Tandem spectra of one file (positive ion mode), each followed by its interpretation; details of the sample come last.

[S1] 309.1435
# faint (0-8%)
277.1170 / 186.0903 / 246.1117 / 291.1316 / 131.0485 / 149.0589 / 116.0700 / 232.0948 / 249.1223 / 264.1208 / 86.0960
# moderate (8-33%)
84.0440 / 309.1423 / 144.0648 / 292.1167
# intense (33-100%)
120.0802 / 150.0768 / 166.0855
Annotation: Ion C15H21N2O5+, likely [M+H]+ of C15H20N2O5; structure open. Confidence 0.96. It comes off at 4.1 min.
Peak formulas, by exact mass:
- 84.0440: C4H6NO+
- 120.0802: C8H10N+ (C7H11NO5 lost)
- 131.0485: C9H7O+ (C6H14N2O4 lost)
- 144.0648: C6H10NO3+ (C9H11NO2 lost)
- 149.0589: C9H9O2+ (C6H12N2O3 lost)
- 166.0855: C9H12NO2+ (C6H9NO3 lost)
- 186.0903: C12H12NO+ (C3H9NO4 lost)
- 246.1117: C14H16NO3+ (CH5NO2 lost)
- 277.1170: C14H17N2O4+ (CH4O lost)
- 292.1167: C15H18NO5+ (NH3 lost)
- 309.1423: precursor
Candidates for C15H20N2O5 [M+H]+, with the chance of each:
- COC(=O)C(N)CCC(=O)NC(Cc1ccccc1)C(=O)O (in silico): 0.16
- other: 0.84

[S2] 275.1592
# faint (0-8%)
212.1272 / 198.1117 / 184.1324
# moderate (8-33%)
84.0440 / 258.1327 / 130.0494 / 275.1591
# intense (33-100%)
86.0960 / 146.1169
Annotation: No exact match. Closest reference: gamma-Glutamylleucine, CC(C)CC(N=C(O)CCC(N)C(=O)O)C(=O)O ([M+H]+ 261.1445), shifted by +14.0157 (+CH2). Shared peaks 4, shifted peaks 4. Formula C12H22N2O5, [M+H]+. Suggests one more CH2 (methylated form or homolog). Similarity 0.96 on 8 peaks. It comes off at 4.1 min.
Peak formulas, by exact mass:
- 84.0440: C4H6NO+ (C8H17NO4 lost)
- 86.0960: C5H12N+ (C7H11NO5 lost)
- 130.0494: C5H8NO3+ (C7H15NO2 lost)
- 146.1169: C7H16NO2+ (C5H7NO3 lost)
- 184.1324: C10H18NO2+ (C2H5NO3 lost)
- 198.1117: C10H16NO3+ (C2H7NO2 lost)
- 212.1272: C11H18NO3+ (CH5NO2 lost)
- 258.1327: C12H20NO5+ (NH3 lost)
- 275.1591: precursor

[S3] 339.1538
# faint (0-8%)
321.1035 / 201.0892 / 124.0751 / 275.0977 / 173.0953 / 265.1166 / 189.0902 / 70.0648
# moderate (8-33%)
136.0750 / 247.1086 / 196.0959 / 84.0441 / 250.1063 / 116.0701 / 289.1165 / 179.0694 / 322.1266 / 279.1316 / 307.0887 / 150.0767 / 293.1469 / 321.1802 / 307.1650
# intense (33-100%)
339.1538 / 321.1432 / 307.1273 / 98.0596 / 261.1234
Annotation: Ion C16H23N2O6+, likely [M+H]+ of C16H22N2O6; structure open. Confidence 0.96. It comes off at 4.1 min.
Peak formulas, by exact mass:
- 70.0648: C4H8N+
- 84.0441: C4H6NO+
- 98.0596: C5H8NO+
- 116.0701: C5H10NO2+
- 124.0751: C7H10NO+
- 136.0750: C8H10NO+
- 173.0953: C12H13O+ (C4H10N2O5 lost)
- 179.0694: C10H11O3+ (C6H12N2O3 lost)
- 189.0902: C12H13O2+ (C4H10N2O4 lost)
- 196.0959: C10H14NO3+ (C6H9NO3 lost)
- 250.1063: C13H16NO4+ (C3H7NO2 lost)
- 261.1234: C14H17N2O3+ (C2H6O3 lost)
- 265.1166: C13H17N2O4+ (C3H6O2 lost)
- 289.1165: C15H17N2O4+ (CH6O2 lost)
- 307.1273: C15H19N2O5+ (CH4O lost)
- 321.1432: C16H21N2O5+ (H2O lost)
- 322.1266: C16H20NO6+ (NH3 lost)
- 339.1538: precursor

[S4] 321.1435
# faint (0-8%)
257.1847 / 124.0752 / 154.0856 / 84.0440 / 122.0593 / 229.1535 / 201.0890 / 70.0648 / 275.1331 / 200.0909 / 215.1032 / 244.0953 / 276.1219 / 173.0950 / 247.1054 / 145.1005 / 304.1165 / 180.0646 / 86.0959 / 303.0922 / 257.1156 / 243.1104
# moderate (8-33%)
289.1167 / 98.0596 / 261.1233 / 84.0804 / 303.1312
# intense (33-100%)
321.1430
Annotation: Best ion formula, uncertain: C16H21N2O5+. Confidence 0.85. It comes off at 4.1 min.
Peak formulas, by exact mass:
- 70.0648: C4H8N+
- 84.0440: C4H6NO+
- 84.0804: C5H10N+
- 86.0959: C5H12N+
- 98.0596: C5H8NO+
- 122.0593: C7H8NO+ (C9H13NO4 lost)
- 124.0752: C7H10NO+ (C9H11NO4 lost)
- 145.1005: C11H13+ (C5H8N2O5 lost)
- 154.0856: C8H12NO2+ (C8H9NO3 lost)
- 173.0950: C12H13O+ (C4H8N2O4 lost)
- 180.0646: C9H10NO3+ (C7H11NO2 lost)
- 200.0909: C9H14NO4+ (C7H7NO lost)
- 243.1104: C11H17NO5+•
- 244.0953: C14H14NO3+ (C2H7NO2 lost)
- 261.1233: C14H17N2O3+ (C2H4O2 lost)
- 276.1219: C15H18NO4+ (CH3NO lost)
- 289.1167: C15H17N2O4+ (CH4O lost)
- 304.1165: C16H18NO5+ (NH3 lost)
- 321.1430: precursor

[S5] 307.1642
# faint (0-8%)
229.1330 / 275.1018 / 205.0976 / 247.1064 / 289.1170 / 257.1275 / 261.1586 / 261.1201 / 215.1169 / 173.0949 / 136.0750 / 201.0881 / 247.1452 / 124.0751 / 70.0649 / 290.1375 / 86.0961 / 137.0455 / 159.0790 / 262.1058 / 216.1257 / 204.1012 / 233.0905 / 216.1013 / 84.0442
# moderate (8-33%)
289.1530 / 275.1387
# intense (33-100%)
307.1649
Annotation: Ion formula C16H23N2O4+; adduct and structure open. Confidence 0.99. It comes off at 4.2 min.
Peak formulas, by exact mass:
- 70.0649: C4H8N+
- 84.0442: C4H6NO+
- 86.0961: C5H12N+
- 124.0751: C7H10NO+ (C9H13NO3 lost)
- 136.0750: C8H10NO+ (C8H13NO3 lost)
- 173.0949: C12H13O+ (C4H10N2O3 lost)
- 204.1012: C12H14NO2+ (C4H9NO2 lost)
- 215.1169: C13H15N2O+ (C3H8O3 lost)
- 216.1013: C13H14NO2+ (C3H9NO2 lost)
- 229.1330: C14H17N2O+ (C2H6O3 lost)
- 233.0905: C12H13N2O3+ (C4H10O lost)
- 247.1064: C13H15N2O3+ (C3H8O lost)
- 257.1275: C15H17N2O2+ (CH6O2 lost)
- 261.1586: C15H21N2O2+ (CH2O2 lost)
- 262.1058: C14H16NO4+ (C2H7N lost)
- 275.1387: C15H19N2O3+ (CH4O lost)
- 289.1530: C16H21N2O3+ (H2O lost)
- 290.1375: C16H20NO4+ (NH3 lost)
- 307.1649: precursor

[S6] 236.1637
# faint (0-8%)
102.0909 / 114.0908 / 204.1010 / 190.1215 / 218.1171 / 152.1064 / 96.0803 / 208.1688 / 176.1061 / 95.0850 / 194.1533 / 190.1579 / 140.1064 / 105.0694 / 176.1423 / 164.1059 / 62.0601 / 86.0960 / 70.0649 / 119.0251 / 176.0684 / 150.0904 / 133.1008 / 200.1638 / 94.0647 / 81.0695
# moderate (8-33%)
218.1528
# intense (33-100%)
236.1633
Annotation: Ion formula C14H22NO2+; adduct and structure open. Confidence 1.00. It comes off at 4.2 min.
Peak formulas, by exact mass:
- 95.0850: C7H11+ (C7H11NO2 lost)
- 96.0803: C6H10N+ (C8H12O2 lost)
- 102.0909: C5H12NO+ (C9H10O lost)
- 105.0694: C8H9+ (C6H13NO2 lost)
- 114.0908: C6H12NO+ (C8H10O lost)
- 140.1064: C8H14NO+ (C6H8O lost)
- 152.1064: C9H14NO+ (C5H8O lost)
- 176.1061: C11H14NO+ (C3H8O lost)
- 190.1215: C12H16NO+ (C2H6O lost)
- 190.1579: C13H20N+ (CH2O2 lost)
- 194.1533: C12H20NO+ (C2H2O lost)
- 208.1688: C13H22NO+ (CO lost)
- 218.1528: C14H20NO+ (H2O lost)
- 236.1633: precursor

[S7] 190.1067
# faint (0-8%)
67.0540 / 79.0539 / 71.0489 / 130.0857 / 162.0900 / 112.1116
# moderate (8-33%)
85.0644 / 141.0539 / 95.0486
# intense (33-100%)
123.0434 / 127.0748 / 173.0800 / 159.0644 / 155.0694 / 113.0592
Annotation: Ion C8H16NO4+, likely [M+NH4]+ of C8H12O4; structure open. Confidence 0.97. It comes off at 4.2 min.
Peak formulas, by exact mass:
- 67.0540: C5H7+ (C3H9NO4 lost)
- 71.0489: C4H7O+ (C4H9NO3 lost)
- 79.0539: C6H7+ (C2H9NO4 lost)
- 85.0644: C5H9O+ (C3H7NO3 lost)
- 95.0486: C6H7O+ (C2H9NO3 lost)
- 113.0592: C6H9O2+ (C2H7NO2 lost)
- 123.0434: C7H7O2+ (CH9NO2 lost)
- 127.0748: C7H11O2+ (CH5NO2 lost)
- 141.0539: C7H9O3+ (CH7NO lost)
- 155.0694: C8H11O3+ (H2O + NH3 lost)
- 159.0644: C7H11O4+ (CH5N lost)
- 173.0800: C8H13O4+ (NH3 lost)
Candidates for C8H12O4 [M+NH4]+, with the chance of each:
- methyl 5,5-dimethyl-2-oxooxolane-3-carboxylate, COC(=O)C1CC(C)(C)OC1=O: 0.07
- methyl (2R,3R)-2,3-dimethyl-5-oxooxolane-2-carboxylate, COC(=O)C1(C)OC(=O)CC1C: 0.03
- other: 0.90

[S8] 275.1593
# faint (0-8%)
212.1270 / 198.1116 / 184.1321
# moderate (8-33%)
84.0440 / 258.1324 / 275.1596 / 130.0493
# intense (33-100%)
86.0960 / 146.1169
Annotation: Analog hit: gamma-Glutamylleucine | CC(C)CC(N=C(O)CCC(N)C(=O)O)C(=O)O | [M+H]+ | delta +14.0157 | +CH2. 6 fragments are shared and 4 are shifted. So [M+H]+ of C12H22N2O5. Reads as one more CH2 (methylated form or homolog). It comes off at 4.2 min.
Peak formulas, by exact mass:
- 84.0440: C4H6NO+ (C8H17NO4 lost)
- 86.0960: C5H12N+ (C7H11NO5 lost)
- 130.0493: C5H8NO3+ (C7H15NO2 lost)
- 146.1169: C7H16NO2+ (C5H7NO3 lost)
- 184.1321: C10H18NO2+ (C2H5NO3 lost)
- 198.1116: C10H16NO3+ (C2H7NO2 lost)
- 212.1270: C11H18NO3+ (CH5NO2 lost)
- 258.1324: C12H20NO5+ (NH3 lost)
- 275.1596: precursor

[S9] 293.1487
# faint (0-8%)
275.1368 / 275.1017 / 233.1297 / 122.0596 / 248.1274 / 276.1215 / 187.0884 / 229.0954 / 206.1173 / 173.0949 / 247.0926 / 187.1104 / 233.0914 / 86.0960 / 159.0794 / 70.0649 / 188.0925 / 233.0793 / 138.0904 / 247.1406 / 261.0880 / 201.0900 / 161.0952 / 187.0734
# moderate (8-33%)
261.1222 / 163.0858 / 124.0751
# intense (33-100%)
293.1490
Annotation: Ion formula C15H21N2O4+; adduct and structure open. Confidence 0.99. It comes off at 4.2 min.
Peak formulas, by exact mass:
- 70.0649: C4H8N+
- 86.0960: C5H12N+
- 122.0596: C7H8NO+ (C8H13NO3 lost)
- 124.0751: C7H10NO+ (C8H11NO3 lost)
- 138.0904: C8H12NO+ (C7H9NO3 lost)
- 159.0794: C11H11O+ (C4H10N2O3 lost)
- 161.0952: C11H13O+ (C4H8N2O3 lost)
- 163.0858: C9H11N2O+ (C6H10O3 lost)
- 173.0949: C12H13O+ (C3H8N2O3 lost)
- 187.1104: C13H15O+ (C2H6N2O3 lost)
- 201.0900: C13H13O2+ (C2H8N2O2 lost)
- 206.1173: C12H16NO2+ (C3H5NO2 lost)
- 233.0793: C13H13O4+ (C2H8N2 lost)
- 233.0914: C12H13N2O3+ (C3H8O lost)
- 248.1274: C14H18NO3+ (CH3NO lost)
- 261.1222: C14H17N2O3+ (CH4O lost)
- 276.1215: C15H18NO4+ (NH3 lost)
- 293.1490: precursor

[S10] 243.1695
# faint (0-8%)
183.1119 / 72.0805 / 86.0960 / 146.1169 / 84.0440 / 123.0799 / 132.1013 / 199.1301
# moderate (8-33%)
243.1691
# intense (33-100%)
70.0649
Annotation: Ion C12H23N2O3+, likely [M+H]+ of C12H22N2O3; structure open. Likely class: Carboxylic acids and derivatives. Confidence 0.95. It comes off at 4.2 min.
Peak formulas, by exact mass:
- 70.0649: C4H8N+ (C8H15NO3 lost)
- 72.0805: C4H10N+ (C8H13NO3 lost)
- 86.0960: C5H12N+ (C7H11NO3 lost)
- 146.1169: C7H16NO2+ (C5H7NO lost)
- 183.1119: C9H15N2O2+ (C3H8O lost)
- 243.1691: precursor

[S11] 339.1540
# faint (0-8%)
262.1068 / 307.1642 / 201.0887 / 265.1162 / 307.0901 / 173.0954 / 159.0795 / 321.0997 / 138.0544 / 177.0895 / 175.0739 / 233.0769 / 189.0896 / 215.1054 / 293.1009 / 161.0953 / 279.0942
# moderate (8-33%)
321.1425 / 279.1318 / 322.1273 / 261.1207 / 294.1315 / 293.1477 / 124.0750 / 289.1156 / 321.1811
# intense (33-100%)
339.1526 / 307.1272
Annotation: Ion formula C16H23N2O6+; adduct and structure open. Confidence 0.98. It comes off at 4.2 min.
Peak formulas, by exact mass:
- 124.0750: C7H10NO+
- 138.0544: C7H8NO2+
- 159.0795: C11H11O+ (C5H12N2O5 lost)
- 161.0953: C11H13O+ (C5H10N2O5 lost)
- 173.0954: C12H13O+ (C4H10N2O5 lost)
- 189.0896: C12H13O2+ (C4H10N2O4 lost)
- 215.1054: C14H15O2+ (C2H8N2O4 lost)
- 233.0769: C8H13N2O6+ (C8H10 lost)
- 262.1068: C14H16NO4+ (C2H7NO2 lost)
- 293.1009: C15H17O6+ (CH6N2 lost)
- 293.1477: C15H21N2O4+ (CH2O2 lost)
- 307.1272: C15H19N2O5+ (CH4O lost)
- 321.1425: C16H21N2O5+ (H2O lost)
- 322.1273: C16H20NO6+ (NH3 lost)
- 339.1526: precursor

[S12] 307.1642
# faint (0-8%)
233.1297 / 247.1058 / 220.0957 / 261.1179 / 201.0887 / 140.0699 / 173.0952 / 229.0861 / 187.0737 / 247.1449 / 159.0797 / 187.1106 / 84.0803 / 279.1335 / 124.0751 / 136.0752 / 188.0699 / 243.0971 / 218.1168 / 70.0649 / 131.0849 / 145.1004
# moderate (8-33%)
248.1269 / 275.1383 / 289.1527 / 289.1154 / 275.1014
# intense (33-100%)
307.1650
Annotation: Ion formula C16H23N2O4+; adduct and structure open. Confidence 0.99. It comes off at 4.3 min.
Peak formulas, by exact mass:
- 70.0649: C4H8N+
- 84.0803: C5H10N+
- 124.0751: C7H10NO+ (C9H13NO3 lost)
- 131.0849: C10H11+ (C6H12N2O4 lost)
- 136.0752: C8H10NO+ (C8H13NO3 lost)
- 140.0699: C7H10NO2+ (C9H13NO2 lost)
- 145.1004: C11H13+ (C5H10N2O4 lost)
- 159.0797: C11H11O+ (C5H12N2O3 lost)
- 173.0952: C12H13O+ (C4H10N2O3 lost)
- 187.1106: C13H15O+ (C3H8N2O3 lost)
- 188.0699: C11H10NO2+ (C5H13NO2 lost)
- 218.1168: C13H16NO2+ (C3H7NO2 lost)
- 220.0957: C12H14NO3+ (C4H9NO lost)
- 229.0861: C14H13O3+ (C2H10N2O lost)
- 248.1269: C14H18NO3+ (C2H5NO lost)
- 275.1383: C15H19N2O3+ (CH4O lost)
- 279.1335: C14H19N2O4+ (C2H4 lost)
- 307.1650: precursor

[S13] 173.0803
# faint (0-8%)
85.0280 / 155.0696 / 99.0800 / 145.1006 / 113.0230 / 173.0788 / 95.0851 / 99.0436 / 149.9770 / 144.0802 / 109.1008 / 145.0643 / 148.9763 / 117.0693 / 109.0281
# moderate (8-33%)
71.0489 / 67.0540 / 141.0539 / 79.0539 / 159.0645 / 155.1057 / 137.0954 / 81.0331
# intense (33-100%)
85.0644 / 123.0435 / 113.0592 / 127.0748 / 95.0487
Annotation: Ion formula C8H13O4+; adduct and structure open. Confidence 1.00. It comes off at 4.3 min.
Peak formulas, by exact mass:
- 67.0540: C5H7+ (C3H6O4 lost)
- 71.0489: C4H7O+ (C4H6O3 lost)
- 79.0539: C6H7+ (C2H6O4 lost)
- 81.0331: C5H5O+ (C3H8O3 lost)
- 85.0280: C4H5O2+ (C4H8O2 lost)
- 85.0644: C5H9O+ (C3H4O3 lost)
- 95.0487: C6H7O+ (C2H6O3 lost)
- 95.0851: C7H11+ (CH2O4 lost)
- 99.0436: C5H7O2+ (C3H6O2 lost)
- 99.0800: C6H11O+ (C2H2O3 lost)
- 113.0230: C5H5O3+ (C3H8O lost)
- 113.0592: C6H9O2+ (C2H4O2 lost)
- 123.0435: C7H7O2+ (CH6O2 lost)
- 127.0748: C7H11O2+ (CH2O2 lost)
- 141.0539: C7H9O3+ (CH4O lost)
- 155.0696: C8H11O3+ (H2O lost)
- 159.0645: C7H11O4+ (CH2 lost)
- 173.0788: precursor

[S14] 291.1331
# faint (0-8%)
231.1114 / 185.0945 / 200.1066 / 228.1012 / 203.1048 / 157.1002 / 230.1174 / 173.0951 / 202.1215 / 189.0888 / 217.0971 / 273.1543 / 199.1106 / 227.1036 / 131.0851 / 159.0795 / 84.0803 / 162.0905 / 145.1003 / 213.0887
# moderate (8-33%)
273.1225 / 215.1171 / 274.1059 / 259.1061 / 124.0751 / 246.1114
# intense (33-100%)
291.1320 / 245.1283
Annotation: Ion formula C15H19N2O4+; adduct and structure open. Confidence 1.00. It comes off at 4.3 min.
Peak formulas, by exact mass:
- 84.0803: C5H10N+
- 124.0751: C7H10NO+ (C8H9NO3 lost)
- 131.0851: C10H11+ (C5H8N2O4 lost)
- 145.1003: C11H13+ (C4H6N2O4 lost)
- 157.1002: C12H13+ (C3H6N2O4 lost)
- 159.0795: C11H11O+ (C4H8N2O3 lost)
- 162.0905: C10H12NO+ (C5H7NO3 lost)
- 173.0951: C12H13O+ (C3H6N2O3 lost)
- 199.1106: C14H15O+ (CH4N2O3 lost)
- 200.1066: C13H14NO+ (C2H5NO3 lost)
- 202.1215: C13H16NO+ (C2H3NO3 lost)
- 215.1171: C13H15N2O+ (C2H4O3 lost)
- 217.0971: C12H13N2O2+ (C3H6O2 lost)
- 228.1012: C14H14NO2+ (CH5NO2 lost)
- 230.1174: C14H16NO2+ (CH3NO2 lost)
- 231.1114: C13H15N2O2+ (C2H4O2 lost)
- 245.1283: C14H17N2O2+ (CH2O2 lost)
- 246.1114: C14H16NO3+ (CH3NO lost)
- 259.1061: C14H15N2O3+ (CH4O lost)
- 273.1225: C15H17N2O3+ (H2O lost)
- 274.1059: C15H16NO4+ (NH3 lost)
- 291.1320: precursor

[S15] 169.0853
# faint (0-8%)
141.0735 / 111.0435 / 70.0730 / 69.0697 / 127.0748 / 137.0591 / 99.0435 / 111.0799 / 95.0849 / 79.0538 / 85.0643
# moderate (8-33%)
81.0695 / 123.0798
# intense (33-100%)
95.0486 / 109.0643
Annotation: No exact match. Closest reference: 2-Propylphenol, CCCc1ccccc1O ([M+H]+ 137.0961), shifted by +31.9898 (+O2). (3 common, 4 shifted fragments) Likely C9H12O3, observed as [M+H]+. The scaffold is a hypothesis. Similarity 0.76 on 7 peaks. It comes off at 4.3 min.
Peak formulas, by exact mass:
- 81.0695: C6H9+ (C3H4O3 lost)
- 95.0486: C6H7O+ (C3H6O2 lost)
- 95.0849: C7H11+ (C2H2O3 lost)
- 99.0435: C5H7O2+ (C4H6O lost)
- 109.0643: C7H9O+ (C2H4O2 lost)
- 127.0748: C7H11O2+ (C2H2O lost)
- 137.0591: C8H9O2+ (CH4O lost)

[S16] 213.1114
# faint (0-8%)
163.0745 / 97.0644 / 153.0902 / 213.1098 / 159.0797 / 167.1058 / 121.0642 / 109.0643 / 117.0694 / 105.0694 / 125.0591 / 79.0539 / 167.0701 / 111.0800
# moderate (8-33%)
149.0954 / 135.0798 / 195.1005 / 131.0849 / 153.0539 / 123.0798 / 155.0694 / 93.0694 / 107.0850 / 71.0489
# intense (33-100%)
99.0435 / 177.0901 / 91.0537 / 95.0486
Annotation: Ion formula C11H17O4+; adduct and structure open. Confidence 1.00. It comes off at 4.3 min.
Peak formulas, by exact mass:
- 71.0489: C4H7O+ (C7H10O3 lost)
- 91.0537: C7H7+ (C4H10O4 lost)
- 93.0694: C7H9+ (C4H8O4 lost)
- 95.0486: C6H7O+ (C5H10O3 lost)
- 97.0644: C6H9O+ (C5H8O3 lost)
- 99.0435: C5H7O2+ (C6H10O2 lost)
- 105.0694: C8H9+ (C3H8O4 lost)
- 107.0850: C8H11+ (C3H6O4 lost)
- 109.0643: C7H9O+ (C4H8O3 lost)
- 117.0694: C9H9+ (C2H8O4 lost)
- 121.0642: C8H9O+ (C3H8O3 lost)
- 123.0798: C8H11O+ (C3H6O3 lost)
- 125.0591: C7H9O2+ (C4H8O2 lost)
- 131.0849: C10H11+ (CH6O4 lost)
- 135.0798: C9H11O+ (C2H6O3 lost)
- 149.0954: C10H13O+ (CH2O2 + H2O lost)
- 153.0539: C8H9O3+ (C3H8O lost)
- 153.0902: C9H13O2+ (C2H4O2 lost)
- 155.0694: C8H11O3+ (C3H6O lost)
- 159.0797: C11H11O+ (3 H2O lost)
- 163.0745: C10H11O2+ (CH6O2 lost)
- 167.1058: C10H15O2+ (CH2O2 lost)
- 177.0901: C11H13O2+ (2 H2O lost)
- 195.1005: C11H15O3+ (H2O lost)
- 213.1098: precursor

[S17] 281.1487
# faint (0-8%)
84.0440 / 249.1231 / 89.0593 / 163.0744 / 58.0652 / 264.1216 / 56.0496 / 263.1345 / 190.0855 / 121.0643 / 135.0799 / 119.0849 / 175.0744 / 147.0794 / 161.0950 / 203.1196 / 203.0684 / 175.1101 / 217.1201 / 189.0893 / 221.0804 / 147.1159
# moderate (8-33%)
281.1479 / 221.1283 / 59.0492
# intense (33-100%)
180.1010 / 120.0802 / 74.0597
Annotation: Ion C14H21N2O4+, likely [M+H]+ of C14H20N2O4; structure open. Confidence 0.97. It comes off at 4.3 min.
Peak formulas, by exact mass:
- 56.0496: C3H6N+
- 58.0652: C3H8N+
- 59.0492: C3H7O+
- 74.0597: C3H8NO+
- 84.0440: C4H6NO+ (C10H15NO3 lost)
- 120.0802: C8H10N+ (C6H11NO4 lost)
- 121.0643: C8H9O+ (C6H12N2O3 lost)
- 163.0744: C10H11O2+ (C4H10N2O2 lost)
- 180.1010: C10H14NO2+ (C4H7NO2 lost)
- 190.0855: C11H12NO2+ (C3H9NO2 lost)
- 221.1283: C12H17N2O2+ (C2H4O2 lost)
- 249.1231: C13H17N2O3+ (CH4O lost)
- 264.1216: C14H18NO4+ (NH3 lost)
- 281.1479: precursor
Candidates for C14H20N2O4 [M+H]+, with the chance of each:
- COC(=O)C(Cc1ccccc1)NC(=O)C(N)C(C)O (in silico): 0.17
- other: 0.83

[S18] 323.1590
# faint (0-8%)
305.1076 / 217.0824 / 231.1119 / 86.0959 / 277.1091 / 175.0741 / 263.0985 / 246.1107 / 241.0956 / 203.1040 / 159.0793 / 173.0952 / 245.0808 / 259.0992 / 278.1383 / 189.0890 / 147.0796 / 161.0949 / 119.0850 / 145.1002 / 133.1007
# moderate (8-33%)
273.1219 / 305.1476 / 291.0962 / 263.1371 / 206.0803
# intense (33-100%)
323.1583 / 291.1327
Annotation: Ion formula C16H23N2O5+; adduct and structure open. Confidence 0.97. It comes off at 4.4 min.
Peak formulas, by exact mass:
- 86.0959: C5H12N+
- 119.0850: C9H11+
- 133.1007: C10H13+ (C6H10N2O5 lost)
- 145.1002: C11H13+ (C5H10N2O5 lost)
- 147.0796: C10H11O+ (C6H12N2O4 lost)
- 159.0793: C11H11O+ (C5H12N2O4 lost)
- 161.0949: C11H13O+ (C5H10N2O4 lost)
- 173.0952: C12H13O+ (C4H10N2O4 lost)
- 175.0741: C11H11O2+ (C5H12N2O3 lost)
- 206.0803: C11H12NO3+ (C5H11NO2 lost)
- 231.1119: C13H15N2O2+ (C3H8O3 lost)
- 241.0956: C14H13N2O2+ (C2H10O3 lost)
- 245.0808: C14H13O4+ (C2H10N2O lost)
- 273.1219: C15H17N2O3+ (CH6O2 lost)
- 278.1383: C15H20NO4+ (CH3NO lost)
- 291.1327: C15H19N2O4+ (CH4O lost)
- 323.1583: precursor

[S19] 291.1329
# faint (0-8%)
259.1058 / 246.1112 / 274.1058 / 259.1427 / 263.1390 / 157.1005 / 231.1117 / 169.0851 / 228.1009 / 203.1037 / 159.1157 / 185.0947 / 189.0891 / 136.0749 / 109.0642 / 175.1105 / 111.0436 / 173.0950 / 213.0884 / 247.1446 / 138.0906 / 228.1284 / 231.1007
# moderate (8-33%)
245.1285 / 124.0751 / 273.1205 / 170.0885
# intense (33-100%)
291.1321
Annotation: Ion formula C15H19N2O4+; adduct and structure open. Confidence 0.99. It comes off at 4.4 min.
Peak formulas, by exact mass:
- 109.0642: C7H9O+ (C8H10N2O3 lost)
- 111.0436: C6H7O2+ (C9H12N2O2 lost)
- 124.0751: C7H10NO+ (C8H9NO3 lost)
- 136.0749: C8H10NO+ (C7H9NO3 lost)
- 138.0906: C8H12NO+ (C7H7NO3 lost)
- 157.1005: C12H13+ (C3H6N2O4 lost)
- 159.1157: C12H15+ (C3H4N2O4 lost)
- 169.0851: C9H13O3+ (C6H6N2O lost)
- 173.0950: C12H13O+ (C3H6N2O3 lost)
- 175.1105: C12H15O+ (C3H4N2O3 lost)
- 185.0947: C13H13O+ (C2H6N2O3 lost)
- 228.1009: C14H14NO2+ (CH5NO2 lost)
- 231.1007: C14H15O3+ (CH4N2O lost)
- 231.1117: C13H15N2O2+ (C2H4O2 lost)
- 245.1285: C14H17N2O2+ (CH2O2 lost)
- 246.1112: C14H16NO3+ (CH3NO lost)
- 263.1390: C14H19N2O3+ (CO lost)
- 274.1058: C15H16NO4+ (NH3 lost)
- 291.1321: precursor

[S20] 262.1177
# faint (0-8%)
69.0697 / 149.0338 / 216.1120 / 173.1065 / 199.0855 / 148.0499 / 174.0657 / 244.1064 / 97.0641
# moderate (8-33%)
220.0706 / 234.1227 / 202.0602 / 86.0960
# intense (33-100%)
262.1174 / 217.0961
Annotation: C13H15N3O3, seen as [M+H]+. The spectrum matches Imazapyr, CC(C)C1(C)N=C(c2ncccc2C(=O)O)NC1=O (MSI level 2). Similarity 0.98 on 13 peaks. It comes off at 4.4 min.
Peak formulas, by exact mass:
- 69.0697: C5H9+ (C8H7N3O3 lost)
- 86.0960: C5H12N+ (C8H4N2O3 lost)
- 97.0641: C6H9O+ (C7H7N3O2 lost)
- 148.0499: C7H6N3O+ (C6H10O2 lost)
- 149.0338: C7H5N2O2+ (C6H11NO lost)
- 173.1065: C11H13N2+ (C2H3NO3 lost)
- 174.0657: C9H8N3O+ (C4H8O2 lost)
- 199.0855: C12H11N2O+ (CH5NO2 lost)
- 202.0602: C10H8N3O2+ (C3H8O lost)
- 216.1120: C12H14N3O+ (CH2O2 lost)
- 217.0961: C12H13N2O2+ (CH3NO lost)
- 220.0706: C10H10N3O3+ (C3H6 lost)
- 234.1227: C12H16N3O2+ (CO lost)
- 244.1064: C13H14N3O2+ (H2O lost)
- 262.1174: precursor

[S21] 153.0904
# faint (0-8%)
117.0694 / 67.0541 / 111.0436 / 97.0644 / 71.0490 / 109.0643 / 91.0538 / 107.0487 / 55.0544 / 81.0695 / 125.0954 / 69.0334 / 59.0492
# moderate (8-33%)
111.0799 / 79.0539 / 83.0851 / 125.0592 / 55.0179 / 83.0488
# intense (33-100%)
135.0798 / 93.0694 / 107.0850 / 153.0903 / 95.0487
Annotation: Ion formula C9H13O2+; adduct and structure open. May be an in-source fragment. Confidence 1.00. It comes off at 4.4 min.
Peak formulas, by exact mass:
- 55.0179: C3H3O+ (C6H10O lost)
- 55.0544: C4H7+ (C5H6O2 lost)
- 67.0541: C5H7+ (C4H6O2 lost)
- 71.0490: C4H7O+ (C5H6O lost)
- 79.0539: C6H7+ (C3H6O2 lost)
- 83.0488: C5H7O+ (C4H6O lost)
- 83.0851: C6H11+ (C3H2O2 lost)
- 91.0538: C7H7+ (C2H6O2 lost)
- 93.0694: C7H9+ (C2H4O2 lost)
- 95.0487: C6H7O+ (C3H6O lost)
- 97.0644: C6H9O+ (C3H4O lost)
- 107.0487: C7H7O+ (C2H6O lost)
- 107.0850: C8H11+ (CH2O2 lost)
- 109.0643: C7H9O+ (C2H4O lost)
- 111.0436: C6H7O2+ (C3H6 lost)
- 111.0799: C7H11O+ (C2H2O lost)
- 117.0694: C9H9+ (2 H2O lost)
- 125.0592: C7H9O2+ (C2H4 lost)
- 135.0798: C9H11O+ (H2O lost)
- 153.0903: precursor

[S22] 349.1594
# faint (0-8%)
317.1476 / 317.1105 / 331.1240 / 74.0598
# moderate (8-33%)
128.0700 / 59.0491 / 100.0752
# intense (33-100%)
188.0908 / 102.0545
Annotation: Ion C14H25N2O8+, likely [M+H]+ of C14H24N2O8; structure open. Likely class: Carboxylic acids and derivatives. Confidence 0.98. It comes off at 4.4 min.
Peak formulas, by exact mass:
- 59.0491: C3H7O+
- 100.0752: C5H10NO+
- 102.0545: C4H8NO2+
- 128.0700: C6H10NO2+
- 188.0908: C8H14NO4+ (C6H11NO4 lost)
Candidates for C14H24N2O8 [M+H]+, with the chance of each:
- O=C(O)CCN(CCC(=O)O)CCN(CCC(=O)O)CCC(=O)O: 0.30
- COC(=O)CN(CCN(CC(=O)OC)CC(=O)OC)CC(=O)OC: 0.27
- other: 0.43

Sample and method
Source given for the study: environmental samples
Study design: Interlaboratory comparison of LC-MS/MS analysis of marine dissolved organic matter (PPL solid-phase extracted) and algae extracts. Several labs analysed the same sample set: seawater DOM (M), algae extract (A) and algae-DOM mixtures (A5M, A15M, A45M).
Sample metadata: material: algae extract 45% in marine DOM; method: laboratory 16; extract: PPL solid-phase extraction
Dataset: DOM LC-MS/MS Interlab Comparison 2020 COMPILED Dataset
